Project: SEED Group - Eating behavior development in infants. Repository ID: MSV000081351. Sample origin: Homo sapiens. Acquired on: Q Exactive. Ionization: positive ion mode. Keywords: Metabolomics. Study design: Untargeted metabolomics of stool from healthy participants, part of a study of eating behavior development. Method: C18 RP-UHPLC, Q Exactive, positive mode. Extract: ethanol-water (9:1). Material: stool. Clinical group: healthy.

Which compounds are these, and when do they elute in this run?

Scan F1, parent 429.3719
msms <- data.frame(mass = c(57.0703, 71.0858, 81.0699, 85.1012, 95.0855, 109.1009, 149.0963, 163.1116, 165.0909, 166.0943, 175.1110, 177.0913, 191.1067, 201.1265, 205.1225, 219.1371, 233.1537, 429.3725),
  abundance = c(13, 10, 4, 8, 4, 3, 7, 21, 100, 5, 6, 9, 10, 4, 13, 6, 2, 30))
Ion formula C29H49O2+; adduct and structure open. Likely class: Prenol lipids. Estimated probability 0.99. Eluted at 9.4 min.
Peak assignments: m/z 57.0703 C4H9+; m/z 71.0858 C5H11+; m/z 81.0699 C6H9+; m/z 85.1012 C6H13+; m/z 149.0963 C10H13O+; m/z 163.1116 C11H15O+; m/z 165.0909 C10H13O2+; m/z 175.1110 C12H15O+; m/z 177.0913 C11H13O2+; m/z 191.1067 C12H15O2+; m/z 201.1265 C14H17O+; m/z 205.1225 C13H17O2+; m/z 219.1371 C14H19O2+; m/z 429.3725 C29H49O2+ (precursor)
Chance of each structure: 0.12 Cc1c(C)c2c(c(C)c1O)C=CC(C)(CCCC(C)CCCC(C)CCCC(C)C)O2 as [M+H]+; 0.09 Tocopherylquinone, CC1=C(C)C(=O)C(CCC(C)(O)CCCC(C)CCCC(C)CCCC(C)C)=C(C)C1=O as [M+H-H2O]+; 0.04 Cc1c(C)c2c(c(C)c1O)CCC(C)(CCCC(C)CCCC(C)CCCC(C)(C)O)O2 as [M+H-H2O]+; 0.03 13-hydroxy-alpha-tocopherol, Cc1c(C)c2c(c(C)c1O)CCC(C)(CCCC(C)CCCC(C)CCCC(C)CO)O2 as [M+H-H2O]+; 0.72 other

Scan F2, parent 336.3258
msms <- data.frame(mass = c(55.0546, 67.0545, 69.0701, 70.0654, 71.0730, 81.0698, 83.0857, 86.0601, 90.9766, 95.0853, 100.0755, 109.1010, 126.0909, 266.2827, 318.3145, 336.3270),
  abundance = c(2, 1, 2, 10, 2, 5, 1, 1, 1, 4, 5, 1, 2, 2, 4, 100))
Ion C22H42NO+, likely [M+H]+ of C22H41NO; structure open. Estimated probability 0.81. Eluted at 9.1 min.
Peak assignments: m/z 55.0546 C4H7+; m/z 67.0545 C5H7+; m/z 69.0701 C5H9+; m/z 70.0654 C4H8N+; m/z 81.0698 C6H9+; m/z 83.0857 C6H11+; m/z 86.0601 C4H8NO+; m/z 95.0853 C7H11+; m/z 100.0755 C5H10NO+; m/z 109.1010 C8H13+; m/z 126.0909 C7H12NO+; m/z 266.2827 C18H36N+ loss of C4H6O; m/z 318.3145 C22H40N+ loss of H2O; m/z 336.3270 C22H42NO+ (precursor)

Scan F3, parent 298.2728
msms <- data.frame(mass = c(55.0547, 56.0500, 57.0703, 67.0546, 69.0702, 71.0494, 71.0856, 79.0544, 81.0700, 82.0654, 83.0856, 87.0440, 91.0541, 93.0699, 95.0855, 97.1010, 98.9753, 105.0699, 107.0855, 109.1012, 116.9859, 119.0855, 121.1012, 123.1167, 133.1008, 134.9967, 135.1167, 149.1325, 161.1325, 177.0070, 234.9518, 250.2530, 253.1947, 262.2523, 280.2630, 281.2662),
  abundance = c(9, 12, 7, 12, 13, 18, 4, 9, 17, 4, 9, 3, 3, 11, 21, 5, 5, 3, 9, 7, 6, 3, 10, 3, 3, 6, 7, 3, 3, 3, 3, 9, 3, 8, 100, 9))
Ion formula C18H36NO2+; adduct and structure open. Estimated probability 1.00. Eluted at 6.2 min.
Peak assignments: m/z 55.0547 C4H7+; m/z 56.0500 C3H6N+; m/z 57.0703 C4H9+; m/z 67.0546 C5H7+; m/z 69.0702 C5H9+; m/z 71.0494 C4H7O+; m/z 79.0544 C6H7+; m/z 81.0700 C6H9+; m/z 82.0654 C5H8N+; m/z 83.0856 C6H11+; m/z 93.0699 C7H9+; m/z 95.0855 C7H11+; m/z 97.1010 C7H13+; m/z 107.0855 C8H11+ loss of C10H25NO2; m/z 109.1012 C8H13+ loss of C10H23NO2; m/z 121.1012 C9H13+ loss of C9H23NO2; m/z 135.1167 C10H15+ loss of C8H21NO2; m/z 250.2530 C17H32N+ loss of CH4O2; m/z 262.2523 C18H32N+ loss of 2 H2O; m/z 280.2630 C18H34NO+ loss of H2O

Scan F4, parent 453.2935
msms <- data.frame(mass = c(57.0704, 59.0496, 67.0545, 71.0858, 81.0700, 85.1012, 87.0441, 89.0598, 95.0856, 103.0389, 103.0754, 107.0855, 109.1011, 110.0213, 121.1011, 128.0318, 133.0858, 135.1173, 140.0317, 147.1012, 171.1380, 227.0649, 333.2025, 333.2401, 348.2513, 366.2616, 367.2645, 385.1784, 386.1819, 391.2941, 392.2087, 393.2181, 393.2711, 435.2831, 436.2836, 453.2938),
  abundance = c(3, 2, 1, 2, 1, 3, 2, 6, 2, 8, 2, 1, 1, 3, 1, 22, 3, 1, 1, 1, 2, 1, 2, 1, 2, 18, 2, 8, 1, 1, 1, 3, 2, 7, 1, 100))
Ion C22H42N2NaO6+, likely [M+Na]+ of C22H42N2O6; structure open. Estimated probability 0.99. Eluted at 6.2 min.
Peak assignments: m/z 57.0704 C4H9+; m/z 59.0496 C3H7O+; m/z 71.0858 C5H11+; m/z 81.0700 C6H9+; m/z 85.1012 C6H13+; m/z 87.0441 C4H7O2+; m/z 95.0856 C7H11+; m/z 103.0389 C4H7O3+; m/z 103.0754 C5H11O2+; m/z 107.0855 C8H11+; m/z 109.1011 C8H13+; m/z 110.0213 C3H5NNaO2+; m/z 128.0318 C3H7NNaO3+; m/z 135.1173 C10H15+; m/z 140.0317 C4H7NNaO3+; m/z 147.1012 C7H15O3+; m/z 171.1380 C10H19O2+; m/z 366.2616 C19H37NNaO4+ loss of C3H5NO2; m/z 391.2941 C21H40N2NaO3+ loss of CH2O3; m/z 393.2711 C20H38N2NaO4+ loss of C2H4O2; m/z 435.2831 C22H40N2NaO5+ loss of H2O; m/z 453.2938 C22H42N2NaO6+ (precursor)
Chance of each structure for C22H42N2O6 [M+Na]+: 0.10 N-3-hydroxy-13-methyl-hexadecanoyl glycyl-serine, CC(C)CCCCCCCCCCCC(O)CC(=O)NCC(=O)NC(CO)C(=O)O; 0.90 other

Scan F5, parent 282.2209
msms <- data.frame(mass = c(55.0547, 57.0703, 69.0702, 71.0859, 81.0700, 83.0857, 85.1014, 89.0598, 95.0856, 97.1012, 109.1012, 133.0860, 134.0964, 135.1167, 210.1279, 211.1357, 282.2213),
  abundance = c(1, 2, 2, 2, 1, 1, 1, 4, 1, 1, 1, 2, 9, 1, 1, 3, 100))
Ion formula C20H28N+; adduct and structure open. Estimated probability 1.00. Eluted at 8.0 min.
Peak assignments: m/z 55.0547 C4H7+; m/z 57.0703 C4H9+; m/z 69.0702 C5H9+; m/z 71.0859 C5H11+; m/z 81.0700 C6H9+; m/z 83.0857 C6H11+ loss of C14H17N; m/z 85.1014 C6H13+ loss of C14H15N; m/z 95.0856 C7H11+ loss of C13H17N; m/z 97.1012 C7H13+ loss of C13H15N; m/z 109.1012 C8H13+ loss of C12H15N; m/z 134.0964 C9H12N+ loss of C11H16; m/z 135.1167 C10H15+ loss of C10H13N; m/z 210.1279 C15H16N+ loss of C5H12; m/z 211.1357 C15H17N+•; m/z 282.2213 C20H28N+ (precursor)
Chance of each structure for C20H27N [M+H]+: 0.09 DBDPA, CC(C)(C)c1ccc(Nc2ccc(C(C)(C)C)cc2)cc1; 0.05 N-phenyl-4-(2,4,4-trimethylpentan-2-yl)aniline, CC(C)(C)CC(C)(C)c1ccc(Nc2ccccc2)cc1; 0.86 other

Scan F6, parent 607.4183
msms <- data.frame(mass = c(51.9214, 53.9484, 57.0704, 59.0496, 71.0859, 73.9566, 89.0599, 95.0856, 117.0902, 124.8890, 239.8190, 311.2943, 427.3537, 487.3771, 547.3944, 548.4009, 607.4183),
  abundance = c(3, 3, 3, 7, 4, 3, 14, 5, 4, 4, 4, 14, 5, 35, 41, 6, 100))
Ion C33H60NaO8+, likely [M+Na]+ of C33H60O8; structure open. Estimated probability 0.94. Eluted at 8.7 min.
Peak assignments: m/z 57.0704 C4H9+; m/z 59.0496 C3H7O+; m/z 71.0859 C5H11+; m/z 95.0856 C7H11+; m/z 117.0902 C6H13O2+; m/z 311.2943 C20H39O2+; m/z 427.3537 C27H48NaO2+ loss of C6H12O6; m/z 547.3944 C31H56NaO6+ loss of C2H4O2; m/z 607.4183 C33H60NaO8+ (precursor)

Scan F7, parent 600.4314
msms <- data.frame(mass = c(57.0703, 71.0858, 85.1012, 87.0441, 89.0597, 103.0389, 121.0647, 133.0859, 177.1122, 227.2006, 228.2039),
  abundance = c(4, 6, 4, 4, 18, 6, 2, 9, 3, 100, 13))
Ion C29H62NO11+, likely [M+NH4]+ of C29H58O11; structure open. Estimated probability 0.96. Eluted at 6.6 min.
Peak assignments: m/z 71.0858 C5H11+; m/z 87.0441 C4H7O2+; m/z 89.0597 C4H9O2+; m/z 103.0389 C4H7O3+; m/z 227.2006 C14H27O2+
Chance of each structure for C29H58O11 [M+NH4]+: 0.05 CCCCCCCCCCCC(=O)OCCOCCOCCOCCOCC(O)COCCOCCOCCO (in silico); 0.04 CCCCCCCCCCCC(=O)OCCOCC(O)COCCOCCOCCOCCOCCOCCO (in silico); 0.03 CCCCCCCCCCCC(=O)OCCOCCOCCOCCOCCOCCOCCOCC(O)CO (in silico); 0.03 CCCCCCCCCCCC(=O)OCCOCCOCCOCC(O)COCCOCCOCCOCCO (in silico); 0.85 other

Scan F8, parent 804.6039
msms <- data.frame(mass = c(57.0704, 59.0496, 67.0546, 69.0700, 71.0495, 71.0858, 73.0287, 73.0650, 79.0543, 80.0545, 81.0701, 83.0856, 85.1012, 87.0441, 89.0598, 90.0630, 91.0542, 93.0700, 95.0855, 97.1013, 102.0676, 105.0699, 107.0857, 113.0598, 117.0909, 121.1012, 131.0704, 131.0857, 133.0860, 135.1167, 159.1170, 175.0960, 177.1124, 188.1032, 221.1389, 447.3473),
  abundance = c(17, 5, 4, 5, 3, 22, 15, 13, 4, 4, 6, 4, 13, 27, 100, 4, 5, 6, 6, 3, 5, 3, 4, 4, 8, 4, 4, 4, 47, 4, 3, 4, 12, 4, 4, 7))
Ion C40H86NO14+, likely [M+NH4]+ of C40H82O14; structure open. Likely class: Organooxygen compounds. Estimated probability 0.91. Eluted at 7.5 min.
Peak assignments: m/z 57.0704 C4H9+; m/z 59.0496 C3H7O+; m/z 67.0546 C5H7+; m/z 69.0700 C5H9+; m/z 71.0858 C5H11+; m/z 73.0287 C3H5O2+; m/z 73.0650 C4H9O+; m/z 79.0543 C6H7+; m/z 81.0701 C6H9+; m/z 85.1012 C6H13+; m/z 87.0441 C4H7O2+; m/z 89.0598 C4H9O2+; m/z 91.0542 C7H7+; m/z 93.0700 C7H9+; m/z 95.0855 C7H11+; m/z 107.0857 C8H11+; m/z 117.0909 C6H13O2+; m/z 177.1124 C8H17O4+; m/z 221.1389 C10H21O5+
Chance of each structure for C40H82O14 [M+NH4]+: 0.51 CCCCCCCCCCCCCCOCCOCCOCCOCCOCCOCCOCCOCCOCCOCCOCCOCCOCCO; 0.49 other

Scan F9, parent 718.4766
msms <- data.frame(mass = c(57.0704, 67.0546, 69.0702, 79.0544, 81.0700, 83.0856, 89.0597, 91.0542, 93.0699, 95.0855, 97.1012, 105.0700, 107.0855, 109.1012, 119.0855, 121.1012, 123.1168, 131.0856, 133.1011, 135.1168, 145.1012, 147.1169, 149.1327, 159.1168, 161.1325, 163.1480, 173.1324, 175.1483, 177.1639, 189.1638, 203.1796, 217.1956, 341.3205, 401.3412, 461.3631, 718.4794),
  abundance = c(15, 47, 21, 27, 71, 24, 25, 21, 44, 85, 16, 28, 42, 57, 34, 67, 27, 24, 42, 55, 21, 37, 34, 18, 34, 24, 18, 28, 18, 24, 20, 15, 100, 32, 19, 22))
Best formula C37H64O12 as [M+NH4]+; not identified further. Eluted at 8.0 min.
Peak assignments: m/z 57.0704 C4H9+; m/z 67.0546 C5H7+; m/z 69.0702 C5H9+; m/z 79.0544 C6H7+; m/z 81.0700 C6H9+; m/z 83.0856 C6H11+; m/z 89.0597 C4H9O2+; m/z 91.0542 C7H7+; m/z 93.0699 C7H9+; m/z 95.0855 C7H11+; m/z 97.1012 C7H13+; m/z 105.0700 C8H9+; m/z 107.0855 C8H11+; m/z 109.1012 C8H13+; m/z 119.0855 C9H11+; m/z 121.1012 C9H13+; m/z 123.1168 C9H15+; m/z 131.0856 C10H11+; m/z 135.1168 C10H15+; m/z 145.1012 C11H13+; m/z 147.1169 C11H15+; m/z 149.1327 C11H17+; m/z 159.1168 C12H15+; m/z 161.1325 C12H17+; m/z 163.1480 C12H19+; m/z 173.1324 C13H17+; m/z 175.1483 C13H19+; m/z 177.1639 C13H21+; m/z 189.1638 C14H21+; m/z 203.1796 C15H23+; m/z 217.1956 C16H25+; m/z 341.3205 C25H41+; m/z 401.3412 C27H45O2+; m/z 461.3631 C29H49O4+; m/z 718.4794 C37H68NO12+ (precursor)

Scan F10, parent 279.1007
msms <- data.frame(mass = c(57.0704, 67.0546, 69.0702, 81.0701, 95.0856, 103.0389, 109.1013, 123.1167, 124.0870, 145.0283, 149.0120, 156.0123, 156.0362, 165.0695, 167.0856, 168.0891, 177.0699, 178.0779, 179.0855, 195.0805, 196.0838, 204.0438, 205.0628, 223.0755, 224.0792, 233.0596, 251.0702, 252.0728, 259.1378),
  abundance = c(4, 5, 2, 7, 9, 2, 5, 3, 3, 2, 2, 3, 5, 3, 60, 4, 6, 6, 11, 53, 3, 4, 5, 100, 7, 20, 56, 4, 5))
Ion C18H15O3+, likely [M+H]+ of C18H14O3; structure open. Estimated probability 0.95. Eluted at 6.1 min.
Peak assignments: m/z 67.0546 C5H7+; m/z 81.0701 C6H9+ loss of C12H6O3; m/z 167.0856 C13H11+ loss of C5H4O3; m/z 177.0699 C14H9+ loss of C4H6O3; m/z 179.0855 C14H11+ loss of C4H4O3; m/z 195.0805 C14H11O+ loss of C4H4O2; m/z 223.0755 C15H11O2+ loss of C3H4O; m/z 233.0596 C16H9O2+ loss of C2H6O; m/z 251.0702 C16H11O3+ loss of C2H4
Chance of each structure for C18H14O3 [M+H]+: 0.34 2-ethoxy-3-phenylnaphthalene-1,4-dione, CCOC1=C(c2ccccc2)C(=O)c2ccccc2C1=O; 0.12 2-ethoxy-6-phenylnaphthalene-1,4-dione, CCOC1=CC(=O)c2cc(-c3ccccc3)ccc2C1=O; 0.05 2-(4-ethoxyphenyl)naphthalene-1,4-dione, CCOc1ccc(C2=CC(=O)c3ccccc3C2=O)cc1; 0.03 2-ethoxy-5-phenylnaphthalene-1,4-dione, CCOC1=CC(=O)c2c(cccc2-c2ccccc2)C1=O; 0.46 other

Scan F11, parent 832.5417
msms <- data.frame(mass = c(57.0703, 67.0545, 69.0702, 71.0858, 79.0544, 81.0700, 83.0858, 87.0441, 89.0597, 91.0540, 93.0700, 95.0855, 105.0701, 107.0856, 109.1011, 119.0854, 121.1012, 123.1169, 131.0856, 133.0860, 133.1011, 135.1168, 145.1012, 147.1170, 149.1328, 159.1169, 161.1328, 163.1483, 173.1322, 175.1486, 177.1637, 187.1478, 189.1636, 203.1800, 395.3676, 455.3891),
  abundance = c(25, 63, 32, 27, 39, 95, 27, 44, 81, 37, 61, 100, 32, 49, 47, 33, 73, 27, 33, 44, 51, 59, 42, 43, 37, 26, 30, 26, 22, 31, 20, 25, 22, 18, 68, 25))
Level 3: related to the [M+NH4]+ ion of 26-(Hexopyranosyloxy)-1,21-dihydroxy-9,19-cyclolanost-24-en-3-yl hexopyranoside, CC(=CCCC(CO)C1CCC2(C)C3CCC4C(C)(C)C(OC5OC(CO)C(O)C(O)C5O)CC(O)C45CC35CCC12C)COC1OC(CO)C(O)C(O)C1O, with +CH4 (+16.0313 Da). Ion C43H78NO14+, neutral C43H74O14. The link is tentative. Eluted at 8.2 min.
Peak assignments: m/z 67.0545 C5H7+; m/z 69.0702 C5H9+; m/z 71.0858 C5H11+; m/z 79.0544 C6H7+; m/z 81.0700 C6H9+; m/z 83.0858 C6H11+; m/z 91.0540 C7H7+; m/z 93.0700 C7H9+; m/z 95.0855 C7H11+; m/z 105.0701 C8H9+; m/z 107.0856 C8H11+; m/z 109.1011 C8H13+; m/z 119.0854 C9H11+; m/z 121.1012 C9H13+; m/z 123.1169 C9H15+; m/z 131.0856 C10H11+; m/z 135.1168 C10H15+; m/z 145.1012 C11H13+; m/z 147.1170 C11H15+; m/z 149.1328 C11H17+; m/z 159.1169 C12H15+; m/z 161.1328 C12H17+; m/z 163.1483 C12H19+; m/z 173.1322 C13H17+; m/z 175.1486 C13H19+; m/z 177.1637 C13H21+; m/z 187.1478 C14H19+; m/z 189.1636 C14H21+; m/z 203.1800 C15H23+

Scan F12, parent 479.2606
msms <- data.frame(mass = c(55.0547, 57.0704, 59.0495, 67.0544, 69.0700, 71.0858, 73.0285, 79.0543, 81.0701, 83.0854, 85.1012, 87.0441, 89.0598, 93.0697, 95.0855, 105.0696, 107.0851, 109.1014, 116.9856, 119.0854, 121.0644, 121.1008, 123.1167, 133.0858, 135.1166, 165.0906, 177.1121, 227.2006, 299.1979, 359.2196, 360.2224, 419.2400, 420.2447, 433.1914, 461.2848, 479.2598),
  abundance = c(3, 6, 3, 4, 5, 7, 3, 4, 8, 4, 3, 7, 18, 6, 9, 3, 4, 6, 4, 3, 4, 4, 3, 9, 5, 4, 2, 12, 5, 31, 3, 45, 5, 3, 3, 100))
Ion C24H40NaO8+, likely [M+Na]+ of C24H40O8; structure open. Estimated probability 0.98. Eluted at 6.3 min.
Peak assignments: m/z 55.0547 C4H7+; m/z 57.0704 C4H9+; m/z 59.0495 C3H7O+; m/z 67.0544 C5H7+; m/z 69.0700 C5H9+; m/z 71.0858 C5H11+; m/z 73.0285 C3H5O2+; m/z 79.0543 C6H7+; m/z 81.0701 C6H9+; m/z 83.0854 C6H11+; m/z 85.1012 C6H13+; m/z 87.0441 C4H7O2+; m/z 89.0598 C4H9O2+; m/z 93.0697 C7H9+; m/z 95.0855 C7H11+; m/z 105.0696 C8H9+; m/z 107.0851 C8H11+; m/z 109.1014 C8H13+; m/z 119.0854 C9H11+; m/z 121.0644 C8H9O+; m/z 121.1008 C9H13+; m/z 123.1167 C9H15+; m/z 135.1166 C10H15+; m/z 165.0906 C10H13O2+; m/z 177.1121 C8H17O4+; m/z 227.2006 C14H27O2+; m/z 299.1979 C18H28NaO2+ loss of C6H12O6; m/z 419.2400 C22H36NaO6+ loss of C2H4O2; m/z 479.2598 C24H40NaO8+ (precursor)

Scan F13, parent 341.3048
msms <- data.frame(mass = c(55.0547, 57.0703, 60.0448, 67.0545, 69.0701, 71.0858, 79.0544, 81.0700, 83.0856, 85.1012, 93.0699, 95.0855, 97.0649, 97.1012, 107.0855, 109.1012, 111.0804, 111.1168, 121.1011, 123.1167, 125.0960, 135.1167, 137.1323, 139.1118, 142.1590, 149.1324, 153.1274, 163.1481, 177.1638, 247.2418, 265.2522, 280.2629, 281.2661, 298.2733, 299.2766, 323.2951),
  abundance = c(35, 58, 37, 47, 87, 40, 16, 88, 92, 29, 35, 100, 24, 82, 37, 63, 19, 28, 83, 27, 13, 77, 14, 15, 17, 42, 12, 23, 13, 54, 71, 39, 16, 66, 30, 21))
Ion C21H41O3+, likely [M+H]+ of C21H40O3; structure open. Estimated probability 0.94. Eluted at 7.1 min.
Peak assignments: m/z 55.0547 C4H7+; m/z 57.0703 C4H9+; m/z 67.0545 C5H7+; m/z 69.0701 C5H9+; m/z 71.0858 C5H11+; m/z 79.0544 C6H7+; m/z 81.0700 C6H9+; m/z 83.0856 C6H11+; m/z 85.1012 C6H13+; m/z 93.0699 C7H9+; m/z 95.0855 C7H11+; m/z 97.0649 C6H9O+; m/z 97.1012 C7H13+; m/z 107.0855 C8H11+; m/z 109.1012 C8H13+; m/z 111.0804 C7H11O+; m/z 111.1168 C8H15+; m/z 121.1011 C9H13+; m/z 123.1167 C9H15+; m/z 125.0960 C8H13O+; m/z 135.1167 C10H15+; m/z 137.1323 C10H17+; m/z 139.1118 C9H15O+; m/z 149.1324 C11H17+ loss of C10H24O3; m/z 153.1274 C10H17O+ loss of C11H24O2; m/z 163.1481 C12H19+ loss of C9H22O3; m/z 177.1638 C13H21+ loss of C8H20O3; m/z 247.2418 C18H31+ loss of C3H10O3; m/z 265.2522 C18H33O+ loss of C3H8O2; m/z 323.2951 C21H39O2+ loss of H2O
Chance of each structure for C21H40O3 [M+H]+: 0.21 1,2-dihydroxyhenicos-12-en-4-one, CCCCCCCCC=CCCCCCCCC(=O)CC(O)CO; 0.79 other

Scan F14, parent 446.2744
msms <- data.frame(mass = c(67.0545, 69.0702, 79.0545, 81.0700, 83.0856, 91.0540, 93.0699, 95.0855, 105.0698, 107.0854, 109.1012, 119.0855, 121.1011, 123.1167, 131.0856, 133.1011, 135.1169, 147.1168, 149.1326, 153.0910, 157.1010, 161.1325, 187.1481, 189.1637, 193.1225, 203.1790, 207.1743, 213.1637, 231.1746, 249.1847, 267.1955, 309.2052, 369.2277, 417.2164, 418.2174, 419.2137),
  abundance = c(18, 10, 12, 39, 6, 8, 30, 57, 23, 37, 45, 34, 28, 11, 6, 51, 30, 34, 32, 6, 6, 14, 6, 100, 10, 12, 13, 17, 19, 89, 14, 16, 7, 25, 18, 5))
Ion C22H40NO8+, likely [M+NH4]+ of C22H36O8; structure open. Estimated probability 0.99. Eluted at 6.0 min.
Peak assignments: m/z 67.0545 C5H7+; m/z 69.0702 C5H9+; m/z 79.0545 C6H7+; m/z 81.0700 C6H9+; m/z 83.0856 C6H11+; m/z 91.0540 C7H7+; m/z 93.0699 C7H9+; m/z 95.0855 C7H11+; m/z 105.0698 C8H9+; m/z 107.0854 C8H11+; m/z 109.1012 C8H13+; m/z 119.0855 C9H11+; m/z 121.1011 C9H13+; m/z 123.1167 C9H15+; m/z 131.0856 C10H11+; m/z 135.1169 C10H15+; m/z 147.1168 C11H15+; m/z 149.1326 C11H17+; m/z 153.0910 C9H13O2+; m/z 157.1010 C12H13+; m/z 161.1325 C12H17+; m/z 187.1481 C14H19+; m/z 189.1637 C14H21+; m/z 193.1225 C12H17O2+; m/z 203.1790 C15H23+; m/z 207.1743 C14H23O+; m/z 213.1637 C16H21+; m/z 231.1746 C16H23O+; m/z 249.1847 C16H25O2+ loss of C6H15NO6; m/z 267.1955 C16H27O3+ loss of C6H13NO5; m/z 309.2052 C18H29O4+ loss of C4H11NO4; m/z 369.2277 C20H33O6+ loss of C2H7NO2

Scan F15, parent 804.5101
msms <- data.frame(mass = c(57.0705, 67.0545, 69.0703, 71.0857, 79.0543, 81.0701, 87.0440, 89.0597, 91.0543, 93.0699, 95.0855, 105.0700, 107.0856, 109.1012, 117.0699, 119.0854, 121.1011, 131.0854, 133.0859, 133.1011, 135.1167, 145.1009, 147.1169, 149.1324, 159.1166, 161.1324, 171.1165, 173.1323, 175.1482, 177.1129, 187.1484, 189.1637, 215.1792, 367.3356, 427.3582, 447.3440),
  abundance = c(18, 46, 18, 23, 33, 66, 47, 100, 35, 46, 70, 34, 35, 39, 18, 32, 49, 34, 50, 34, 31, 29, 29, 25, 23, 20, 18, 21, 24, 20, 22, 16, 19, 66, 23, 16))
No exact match. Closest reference: 3-Ara-28-Glc-Bayogenin, CC1(C)CCC2(C(=O)OC3OC(CO)C(O)C(O)C3O)CCC3(C)C(=CCC4C5(C)CC(O)C(OC6OCC(O)C(O)C6O)C(C)(CO)C5CCC43C)C2C1 ([M+NH4]+ 800.4791), shifted by +4.0313 (+H4). Formula C41H70O14, [M+NH4]+. The formula is firmer than the structure. Eluted at 8.0 min.
Peak assignments: m/z 67.0545 C5H7+; m/z 69.0703 C5H9+; m/z 71.0857 C5H11+; m/z 79.0543 C6H7+; m/z 81.0701 C6H9+; m/z 89.0597 C4H9O2+; m/z 91.0543 C7H7+; m/z 93.0699 C7H9+; m/z 95.0855 C7H11+; m/z 105.0700 C8H9+; m/z 107.0856 C8H11+; m/z 109.1012 C8H13+; m/z 117.0699 C9H9+; m/z 119.0854 C9H11+; m/z 121.1011 C9H13+; m/z 131.0854 C10H11+; m/z 135.1167 C10H15+; m/z 145.1009 C11H13+; m/z 147.1169 C11H15+; m/z 149.1324 C11H17+; m/z 159.1166 C12H15+; m/z 161.1324 C12H17+; m/z 171.1165 C13H15+; m/z 173.1323 C13H17+; m/z 175.1482 C13H19+; m/z 187.1484 C14H19+; m/z 189.1637 C14H21+; m/z 215.1792 C16H23+

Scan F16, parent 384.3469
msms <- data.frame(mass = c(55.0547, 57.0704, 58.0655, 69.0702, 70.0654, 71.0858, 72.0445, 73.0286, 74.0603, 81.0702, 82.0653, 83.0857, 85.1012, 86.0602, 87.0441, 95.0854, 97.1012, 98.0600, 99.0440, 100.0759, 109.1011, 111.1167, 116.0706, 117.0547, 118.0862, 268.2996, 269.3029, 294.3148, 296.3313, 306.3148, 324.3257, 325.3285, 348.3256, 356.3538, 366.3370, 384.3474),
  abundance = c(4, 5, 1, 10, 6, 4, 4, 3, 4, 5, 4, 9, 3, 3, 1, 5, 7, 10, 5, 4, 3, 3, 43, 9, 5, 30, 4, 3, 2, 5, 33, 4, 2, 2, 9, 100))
Ion C23H46NO3+, likely [M+H]+ of C23H45NO3; structure open. Estimated probability 0.76. Eluted at 8.1 min.
Peak assignments: m/z 55.0547 C4H7+; m/z 57.0704 C4H9+; m/z 69.0702 C5H9+; m/z 70.0654 C4H8N+; m/z 71.0858 C5H11+; m/z 72.0445 C3H6NO+; m/z 73.0286 C3H5O2+; m/z 74.0603 C3H8NO+; m/z 81.0702 C6H9+; m/z 82.0653 C5H8N+; m/z 83.0857 C6H11+; m/z 85.1012 C6H13+; m/z 86.0602 C4H8NO+; m/z 95.0854 C7H11+; m/z 97.1012 C7H13+; m/z 98.0600 C5H8NO+; m/z 99.0440 C5H7O2+; m/z 100.0759 C5H10NO+; m/z 109.1011 C8H13+; m/z 111.1167 C8H15+; m/z 116.0706 C5H10NO2+; m/z 117.0547 C5H9O3+; m/z 118.0862 C5H12NO2+; m/z 268.2996 C18H38N+ loss of C5H8O3; m/z 294.3148 C20H40N+ loss of C3H6O3; m/z 296.3313 C20H42N+ loss of C3H4O3; m/z 306.3148 C21H40N+ loss of C2H6O3; m/z 324.3257 C21H42NO+ loss of C2H4O2; m/z 348.3256 C23H42NO+ loss of 2 H2O; m/z 356.3538 C22H46NO2+ loss of CO; m/z 366.3370 C23H44NO2+ loss of H2O; m/z 384.3474 C23H46NO3+ (precursor)

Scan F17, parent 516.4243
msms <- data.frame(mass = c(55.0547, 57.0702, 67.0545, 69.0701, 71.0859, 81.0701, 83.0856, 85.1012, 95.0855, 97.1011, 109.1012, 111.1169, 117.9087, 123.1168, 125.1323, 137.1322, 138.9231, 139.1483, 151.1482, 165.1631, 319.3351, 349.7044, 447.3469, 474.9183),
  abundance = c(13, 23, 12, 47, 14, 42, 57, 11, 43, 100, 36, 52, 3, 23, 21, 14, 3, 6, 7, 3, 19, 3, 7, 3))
Ion C29H58NO6+, likely [M+NH4]+ of C29H54O6; structure open. Estimated probability 0.99. Eluted at 9.0 min.
Peak assignments: m/z 55.0547 C4H7+; m/z 57.0702 C4H9+; m/z 67.0545 C5H7+; m/z 69.0701 C5H9+; m/z 71.0859 C5H11+; m/z 81.0701 C6H9+; m/z 83.0856 C6H11+; m/z 85.1012 C6H13+; m/z 95.0855 C7H11+; m/z 97.1011 C7H13+; m/z 109.1012 C8H13+; m/z 111.1169 C8H15+; m/z 123.1168 C9H15+; m/z 125.1323 C9H17+; m/z 137.1322 C10H17+; m/z 139.1483 C10H19+; m/z 151.1482 C11H19+; m/z 319.3351 C23H43+ loss of C6H15NO6

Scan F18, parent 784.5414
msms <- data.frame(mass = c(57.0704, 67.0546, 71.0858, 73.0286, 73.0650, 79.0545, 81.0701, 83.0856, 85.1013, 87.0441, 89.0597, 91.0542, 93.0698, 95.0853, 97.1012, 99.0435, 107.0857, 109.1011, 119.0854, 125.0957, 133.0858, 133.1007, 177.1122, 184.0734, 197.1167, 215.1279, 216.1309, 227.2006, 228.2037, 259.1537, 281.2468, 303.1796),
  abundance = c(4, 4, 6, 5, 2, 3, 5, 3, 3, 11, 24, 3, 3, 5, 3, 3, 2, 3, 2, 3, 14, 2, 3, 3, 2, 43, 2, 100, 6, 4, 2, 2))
Ion C39H78NO14+, likely [M+NH4]+ of C39H74O14; structure open. Estimated probability 0.94. Eluted at 7.3 min.
Peak assignments: m/z 57.0704 C4H9+; m/z 71.0858 C5H11+; m/z 73.0286 C3H5O2+; m/z 81.0701 C6H9+; m/z 87.0441 C4H7O2+; m/z 89.0597 C4H9O2+; m/z 95.0853 C7H11+; m/z 215.1279 C11H19O4+; m/z 227.2006 C14H27O2+

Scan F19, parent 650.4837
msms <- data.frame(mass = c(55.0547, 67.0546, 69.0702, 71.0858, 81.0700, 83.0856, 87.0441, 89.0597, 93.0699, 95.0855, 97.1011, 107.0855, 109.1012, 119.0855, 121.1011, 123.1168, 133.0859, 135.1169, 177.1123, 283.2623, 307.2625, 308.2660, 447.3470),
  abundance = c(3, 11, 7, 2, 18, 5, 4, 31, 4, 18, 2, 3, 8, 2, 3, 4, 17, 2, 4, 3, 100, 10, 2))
Ion C34H68NO10+, likely [M+NH4]+ of C34H64O10; structure open. Estimated probability 0.92. Eluted at 7.6 min.
Peak assignments: m/z 67.0546 C5H7+; m/z 69.0702 C5H9+; m/z 81.0700 C6H9+; m/z 83.0856 C6H11+; m/z 87.0441 C4H7O2+; m/z 95.0855 C7H11+; m/z 109.1012 C8H13+; m/z 123.1168 C9H15+; m/z 307.2625 C20H35O2+
Chance of each structure for C34H64O10 [M+NH4]+: 0.19 CCCCCC=CCC=CCCCCCCCC(=O)OCCOCCOCCOCCOCCOCCOCCOCCO (in silico); 0.81 other
